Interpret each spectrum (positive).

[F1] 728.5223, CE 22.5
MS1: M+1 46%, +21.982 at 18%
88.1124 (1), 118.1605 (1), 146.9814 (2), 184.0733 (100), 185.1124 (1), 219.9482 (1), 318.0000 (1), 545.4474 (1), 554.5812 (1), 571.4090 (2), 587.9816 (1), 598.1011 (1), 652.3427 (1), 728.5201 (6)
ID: Fragments are those of a phosphatidylcholine. Mass fits PC 32:3, C40H74NO8P, as [M+H]+. RT = 7.0 min.
Peak formulas, by exact mass: 184.0733 C5H15NO4P+; 728.5201 C40H75NO8P+ (precursor)

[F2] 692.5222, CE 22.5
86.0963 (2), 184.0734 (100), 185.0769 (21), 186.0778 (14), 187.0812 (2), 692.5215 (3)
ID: Likely formula C37H74NO8P ([M+H]+, ion C37H75NO8P+). RT = 7.0 min.
Peak formulas, by exact mass: 184.0734 C5H15NO4P+; 692.5215 C37H75NO8P+ (precursor)

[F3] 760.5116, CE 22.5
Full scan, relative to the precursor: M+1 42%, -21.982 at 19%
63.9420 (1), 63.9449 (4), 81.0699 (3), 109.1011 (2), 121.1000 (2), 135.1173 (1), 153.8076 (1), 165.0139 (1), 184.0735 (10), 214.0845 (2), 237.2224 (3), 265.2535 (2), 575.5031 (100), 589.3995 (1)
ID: The ion is C38H76NNaO10P+. Another ion of the same compound would help confirm this. RT = 7.0 min

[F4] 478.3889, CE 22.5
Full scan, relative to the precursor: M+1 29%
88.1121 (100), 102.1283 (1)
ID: The ion is C29H52NO4+. RT = 7.1 min.
Peak formulas, by exact mass: 88.1121 C5H14N+

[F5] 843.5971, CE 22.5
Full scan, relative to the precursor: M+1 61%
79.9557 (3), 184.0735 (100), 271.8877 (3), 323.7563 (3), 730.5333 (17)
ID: Not annotated. RT = 7.1 min

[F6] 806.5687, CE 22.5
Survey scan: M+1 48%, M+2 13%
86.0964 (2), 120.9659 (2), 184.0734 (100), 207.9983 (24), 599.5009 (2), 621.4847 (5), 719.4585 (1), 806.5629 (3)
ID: Lipid: PC 38:6 (C46H80NO8P, [M+H]+). RT = 7.1 min.
Peak formulas, by exact mass: 184.0734 C5H15NO4P+; 806.5629 C46H81NO8P+ (precursor)

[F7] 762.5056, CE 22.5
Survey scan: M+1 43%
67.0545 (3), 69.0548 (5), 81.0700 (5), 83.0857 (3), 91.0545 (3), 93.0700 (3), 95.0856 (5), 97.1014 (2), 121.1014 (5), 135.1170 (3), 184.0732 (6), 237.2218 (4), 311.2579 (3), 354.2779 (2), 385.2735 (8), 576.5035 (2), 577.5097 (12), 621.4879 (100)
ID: The ion is C43H73NO8P+. Class: Glycerophospholipids. RT = 7.1 min.
Peak formulas, by exact mass: 81.0700 C6H9+; 95.0856 C7H11+; 121.1014 C9H13+; 184.0732 C5H15NO4P+; 237.2218 C16H29O+; 621.4879 C41H65O4+

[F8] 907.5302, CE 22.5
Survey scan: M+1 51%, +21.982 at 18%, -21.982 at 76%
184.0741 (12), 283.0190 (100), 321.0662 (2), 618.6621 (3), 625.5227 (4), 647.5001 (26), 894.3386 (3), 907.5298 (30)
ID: Likely formula C47H81O13P ([M+Na]+, ion C47H81NaO13P+). RT = 7.1 min.
Peak formulas, by exact mass: 184.0741 C9H12O4+•; 283.0190 C6H13NaO9P+; 625.5227 C41H69O4+; 907.5298 C47H81NaO13P+ (precursor)

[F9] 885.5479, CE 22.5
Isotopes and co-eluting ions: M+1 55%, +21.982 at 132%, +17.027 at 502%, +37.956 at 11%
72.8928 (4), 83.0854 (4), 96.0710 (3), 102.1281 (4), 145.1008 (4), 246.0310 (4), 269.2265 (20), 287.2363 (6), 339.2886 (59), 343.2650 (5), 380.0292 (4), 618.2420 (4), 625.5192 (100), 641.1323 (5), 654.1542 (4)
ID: Likely formula C47H81O13P ([M+H]+, ion C47H82O13P+). RT = 7.1 min.
Peak formulas, by exact mass: 269.2265 C20H29+; 287.2363 C20H31O+; 339.2886 C21H39O3+; 343.2650 C23H35O2+

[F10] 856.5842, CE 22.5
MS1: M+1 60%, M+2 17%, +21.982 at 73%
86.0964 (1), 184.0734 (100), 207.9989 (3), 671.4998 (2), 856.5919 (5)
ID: Lipid PC 42:9 (C50H82NO8P, [M+H]+); chains and positions are not fixed. RT = 7.1 min.
Peak formulas, by exact mass: 184.0734 C5H15NO4P+; 856.5919 C50H83NO8P+ (precursor)

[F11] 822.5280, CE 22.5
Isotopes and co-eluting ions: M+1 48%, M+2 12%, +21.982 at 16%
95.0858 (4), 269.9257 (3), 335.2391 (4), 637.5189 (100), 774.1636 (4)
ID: phosphatidylserine; PS 39:6; C45H76NO10P; [M+H]+. RT = 7.1 min.
Peak formulas, by exact mass: 95.0858 C7H11+

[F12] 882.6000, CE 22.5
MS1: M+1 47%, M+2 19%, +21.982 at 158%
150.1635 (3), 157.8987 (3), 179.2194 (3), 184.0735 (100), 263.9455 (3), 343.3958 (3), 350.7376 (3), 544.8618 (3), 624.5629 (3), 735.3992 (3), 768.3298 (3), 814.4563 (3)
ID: phosphatidylcholine; PC 44:10; C52H84NO8P; [M+H]+. RT = 7.1 min.
Peak formulas, by exact mass: 184.0735 C5H15NO4P+

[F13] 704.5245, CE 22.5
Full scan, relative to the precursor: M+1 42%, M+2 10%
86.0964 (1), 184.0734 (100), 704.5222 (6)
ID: Likely formula C38H74NO8P ([M+H]+, ion C38H75NO8P+). RT = 7.1 min.
Peak formulas, by exact mass: 184.0734 C5H15NO4P+; 704.5222 C38H75NO8P+ (precursor)

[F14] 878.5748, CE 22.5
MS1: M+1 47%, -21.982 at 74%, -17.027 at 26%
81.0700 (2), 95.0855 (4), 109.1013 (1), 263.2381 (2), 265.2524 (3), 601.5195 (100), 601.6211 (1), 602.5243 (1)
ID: [M+NH4]+ of PI 36:3, C45H81O13P (rule-based lipid annotation). RT = 7.1 min.
Peak formulas, by exact mass: 601.5195 C39H69O4+

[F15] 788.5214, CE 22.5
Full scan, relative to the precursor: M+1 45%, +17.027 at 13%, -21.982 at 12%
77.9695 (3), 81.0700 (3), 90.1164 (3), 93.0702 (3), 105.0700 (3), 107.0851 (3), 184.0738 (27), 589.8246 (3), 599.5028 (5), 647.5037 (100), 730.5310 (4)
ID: The ion is C45H75NO8P+. Class: Glycerophospholipids. RT = 7.1 min.
Peak formulas, by exact mass: 184.0738 C5H15NO4P+; 599.5028 C39H67O4+; 647.5037 C43H67O4+

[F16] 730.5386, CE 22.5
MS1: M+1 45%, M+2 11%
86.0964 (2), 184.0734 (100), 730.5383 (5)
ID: The ion is C40H77NO8P+. Class: Glycerophospholipids. RT = 7.1 min.
Peak formulas, by exact mass: 184.0734 C5H15NO4P+; 730.5383 C40H77NO8P+ (precursor)

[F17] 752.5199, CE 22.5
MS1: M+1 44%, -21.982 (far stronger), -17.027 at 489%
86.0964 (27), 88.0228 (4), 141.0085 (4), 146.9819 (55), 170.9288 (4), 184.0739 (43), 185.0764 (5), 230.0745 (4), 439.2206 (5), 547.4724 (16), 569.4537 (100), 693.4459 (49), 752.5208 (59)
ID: Likely formula C40H76NO8P ([M+Na]+, ion C40H76NNaO8P+). RT = 7.1 min.
Peak formulas, by exact mass: 86.0964 C5H12N+; 146.9819 C2H5NaO4P+; 439.2206 C21H37NaO6P+; 693.4459 C37H67NaO8P+; 752.5208 C40H76NNaO8P+ (precursor)

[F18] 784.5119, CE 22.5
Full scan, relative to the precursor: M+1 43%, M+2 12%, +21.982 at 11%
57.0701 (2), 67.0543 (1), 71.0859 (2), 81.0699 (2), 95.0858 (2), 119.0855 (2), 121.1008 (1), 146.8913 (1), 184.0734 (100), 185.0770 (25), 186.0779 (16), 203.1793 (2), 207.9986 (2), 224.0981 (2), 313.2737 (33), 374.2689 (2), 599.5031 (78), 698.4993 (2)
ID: Level 3: PS 36:4 | C42H74NO10P | [M+H]+. Only the total of carbons and double bonds is known. RT = 7.2 min.
Peak formulas, by exact mass: 313.2737 C19H37O3+; 599.5031 C39H67O4+

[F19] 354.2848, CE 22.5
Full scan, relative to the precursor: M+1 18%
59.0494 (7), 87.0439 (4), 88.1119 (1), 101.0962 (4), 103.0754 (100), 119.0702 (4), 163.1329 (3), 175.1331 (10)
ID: Likely formula C17H36O6 ([M+NH4]+, ion C17H40NO6+). RT = 7.2 min.
Possible structures for C17H36O6 [M+NH4]+ (probability): CCCCOCCOCCOCOCCOCCOCCCC, p=0.28; none of these, p=0.72
Peak formulas, by exact mass: 59.0494 C3H7O+; 87.0439 C4H7O2+; 103.0754 C5H11O2+; 175.1331 C9H19O3+

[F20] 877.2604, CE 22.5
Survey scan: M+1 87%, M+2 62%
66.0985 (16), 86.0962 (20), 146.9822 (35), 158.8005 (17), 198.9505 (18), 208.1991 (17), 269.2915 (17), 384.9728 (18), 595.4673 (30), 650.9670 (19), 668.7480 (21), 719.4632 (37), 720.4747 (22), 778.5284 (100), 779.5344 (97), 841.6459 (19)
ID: No confident match or formula. RT = 7.2 min

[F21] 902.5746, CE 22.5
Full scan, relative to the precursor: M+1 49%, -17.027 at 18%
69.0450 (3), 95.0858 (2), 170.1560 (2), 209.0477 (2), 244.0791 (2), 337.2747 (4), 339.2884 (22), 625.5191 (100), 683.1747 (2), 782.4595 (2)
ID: PI 38:5, C47H81O13P, [M+NH4]+; phosphatidylinositol by its class-specific fragments. RT = 7.2 min.
Peak formulas, by exact mass: 337.2747 C21H37O3+; 339.2884 C21H39O3+

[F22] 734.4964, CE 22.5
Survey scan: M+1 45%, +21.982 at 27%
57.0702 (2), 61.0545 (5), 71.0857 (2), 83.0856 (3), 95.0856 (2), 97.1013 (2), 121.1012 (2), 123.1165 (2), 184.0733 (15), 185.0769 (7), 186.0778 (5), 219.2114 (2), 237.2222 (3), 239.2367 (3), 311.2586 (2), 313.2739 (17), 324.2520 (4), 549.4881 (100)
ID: [M+H]+ of PS 32:1, C38H72NO10P (rule-based lipid annotation). RT = 7.2 min.
Peak formulas, by exact mass: 313.2739 C19H37O3+; 549.4881 C35H65O4+

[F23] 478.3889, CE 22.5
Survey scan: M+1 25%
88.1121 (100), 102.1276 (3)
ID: The ion is C29H52NO4+. RT = 7.2 min.
Peak formulas, by exact mass: 88.1121 C5H14N+

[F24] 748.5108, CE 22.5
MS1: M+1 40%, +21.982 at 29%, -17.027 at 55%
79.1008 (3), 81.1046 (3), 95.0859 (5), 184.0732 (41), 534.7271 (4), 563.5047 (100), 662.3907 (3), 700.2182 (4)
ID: [M+H]+ of PS 33:1, C39H74NO10P (rule-based lipid annotation). Sum composition; the individual chains are not resolved. RT = 7.2 min.
Peak formulas, by exact mass: 95.0859 C7H11+; 563.5047 C36H67O4+

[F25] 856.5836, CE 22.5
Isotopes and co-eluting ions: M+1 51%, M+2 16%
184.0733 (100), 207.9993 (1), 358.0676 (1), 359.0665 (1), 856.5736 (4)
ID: Likely formula C50H82NO8P ([M+H]+, ion C50H83NO8P+). RT = 7.2 min.
Peak formulas, by exact mass: 184.0733 C5H15NO4P+

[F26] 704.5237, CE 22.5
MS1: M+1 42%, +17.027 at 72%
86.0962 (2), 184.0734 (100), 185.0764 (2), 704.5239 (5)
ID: Lipid PC 30:1 (C38H74NO8P, [M+H]+); chains and positions are not fixed. RT = 7.3 min.
Peak formulas, by exact mass: 184.0734 C5H15NO4P+; 704.5239 C38H75NO8P+ (precursor)

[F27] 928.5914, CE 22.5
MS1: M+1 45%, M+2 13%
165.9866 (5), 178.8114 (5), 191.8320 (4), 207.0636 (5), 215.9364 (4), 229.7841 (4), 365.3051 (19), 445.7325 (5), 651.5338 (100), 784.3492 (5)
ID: phosphatidylinositol; PI 40:6; C49H83O13P; [M+NH4]+. RT = 7.3 min.
Peak formulas, by exact mass: 365.3051 C23H41O3+

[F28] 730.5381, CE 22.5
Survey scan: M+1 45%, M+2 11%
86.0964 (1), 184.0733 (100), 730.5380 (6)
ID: The ion is C40H77NO8P+. Class: Glycerophospholipids. RT = 7.3 min.
Peak formulas, by exact mass: 184.0733 C5H15NO4P+; 730.5380 C40H77NO8P+ (precursor)

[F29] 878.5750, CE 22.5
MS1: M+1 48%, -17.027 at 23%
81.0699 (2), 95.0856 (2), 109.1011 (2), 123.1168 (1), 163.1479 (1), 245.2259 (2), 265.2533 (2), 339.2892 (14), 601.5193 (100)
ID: Fragments are those of a phosphatidylinositol. Mass fits PI 36:3, C45H81O13P, as [M+NH4]+. RT = 7.3 min.
Peak formulas, by exact mass: 339.2892 C21H39O3+; 601.5193 C39H69O4+

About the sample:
Species: Homo sapiens
MS platform: Thermo Q Exactive Orbitrap
This injection: method: Reversed phase; Acquity CSH C18 (100 x 2.1mm, 1.7um); time: 24 h; material: HepG2 cells; strain: HepG2; treatment: untreated control
Study: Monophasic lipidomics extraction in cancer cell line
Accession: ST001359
